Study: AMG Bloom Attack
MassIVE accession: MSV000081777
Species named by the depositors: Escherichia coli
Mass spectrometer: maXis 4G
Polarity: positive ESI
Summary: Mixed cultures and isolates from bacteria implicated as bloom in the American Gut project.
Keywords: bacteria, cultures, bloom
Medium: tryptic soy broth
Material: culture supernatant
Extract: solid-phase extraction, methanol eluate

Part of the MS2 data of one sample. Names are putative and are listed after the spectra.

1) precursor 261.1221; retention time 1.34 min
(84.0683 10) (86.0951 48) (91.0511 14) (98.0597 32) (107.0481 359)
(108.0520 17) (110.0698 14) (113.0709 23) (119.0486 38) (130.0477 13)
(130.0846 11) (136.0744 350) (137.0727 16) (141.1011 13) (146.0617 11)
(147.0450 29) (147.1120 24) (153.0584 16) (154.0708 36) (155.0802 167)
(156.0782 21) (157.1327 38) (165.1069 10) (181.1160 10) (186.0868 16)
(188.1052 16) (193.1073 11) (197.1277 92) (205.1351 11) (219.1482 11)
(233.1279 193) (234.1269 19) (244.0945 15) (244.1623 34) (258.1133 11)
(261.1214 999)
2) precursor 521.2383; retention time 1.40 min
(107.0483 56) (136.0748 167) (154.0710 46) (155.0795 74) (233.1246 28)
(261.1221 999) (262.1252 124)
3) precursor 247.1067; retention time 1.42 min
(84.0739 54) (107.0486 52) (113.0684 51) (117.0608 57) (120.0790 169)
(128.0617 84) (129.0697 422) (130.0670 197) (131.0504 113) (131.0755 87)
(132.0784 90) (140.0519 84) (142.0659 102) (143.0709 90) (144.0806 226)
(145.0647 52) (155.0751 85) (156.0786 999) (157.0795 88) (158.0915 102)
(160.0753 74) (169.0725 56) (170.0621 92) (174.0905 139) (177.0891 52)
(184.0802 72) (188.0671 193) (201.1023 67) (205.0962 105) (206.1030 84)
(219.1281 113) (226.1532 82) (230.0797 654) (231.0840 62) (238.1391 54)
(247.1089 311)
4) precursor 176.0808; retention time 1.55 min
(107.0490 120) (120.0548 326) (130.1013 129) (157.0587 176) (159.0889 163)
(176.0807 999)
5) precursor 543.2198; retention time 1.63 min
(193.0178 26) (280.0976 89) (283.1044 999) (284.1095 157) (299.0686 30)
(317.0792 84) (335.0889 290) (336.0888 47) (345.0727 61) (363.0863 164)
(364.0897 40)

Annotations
1 (261.1221): Tentative: cyclo(tyrosyl-prolyl) (C14H16N2O3, [M+H]+), O=C1C(Cc2ccc(O)cc2)N=C(O)C2CCCN12, or a close isomer.
Assigned peaks: m/z 261.1214 C14H17N2O3+ precursor | m/z 233.1279 C13H17N2O2+ | m/z 188.1052 C12H14NO+ | m/z 155.0802 C7H11N2O2+ | m/z 147.0450 C9H7O2+ | m/z 136.0744 C8H10NO+ | m/z 119.0486 C8H7O+ | m/z 113.0709 C5H9N2O+ | m/z 107.0481 C7H7O+ | m/z 98.0597 C5H8NO+ | m/z 91.0511 C2H7N2O2+
2 (521.2383): Composition C28H33N4O6+; not identified further. Class: Carboxylic acids and derivatives.
Assigned peaks: m/z 261.1221 C14H17N2O3+ | m/z 155.0795 C7H11N2O2+ | m/z 154.0710 C4H12NO5+ | m/z 136.0748 C8H10NO+ | m/z 107.0483 C7H7O+
3 (247.1067): Likely formula C13H14N2O3 ([M+H]+, ion C13H15N2O3+).
Assigned peaks: m/z 247.1089 C13H15N2O3+ precursor | m/z 230.0797 C13H12NO3+ | m/z 205.0962 C11H13N2O2+ | m/z 201.1023 C12H13N2O+ | m/z 177.0891 C11H13O2+ | m/z 174.0905 C11H12NO+ | m/z 160.0753 C10H10NO+ | m/z 145.0647 C10H9O+ | m/z 144.0806 C10H10N+ | m/z 143.0709 C7H11O3+ | m/z 142.0659 C10H8N+ | m/z 131.0504 C9H7O+ | m/z 129.0697 C10H9+ | m/z 120.0790 C8H10N+ | m/z 107.0486 C7H7O+
Structure candidates for C13H14N2O3 [M+H]+, most likely first: 50% O=C(O)C1Cc2c([nH]c3ccccc23)C(CO)N1 | 4% O=C(O)C1Cc2c([nH]c3ccccc23)CN1CO | 3% N-Acetyltryptophan, CC(=O)NC(Cc1c[nH]c2ccccc12)C(=O)O | 43% not listed
4 (176.0808): Not annotated.
5 (543.2198): Composition C28H32N4NaO6+; not identified further.
Assigned peaks: m/z 336.0888 C19H14NO5+ | m/z 280.0976 C17H14NO3+
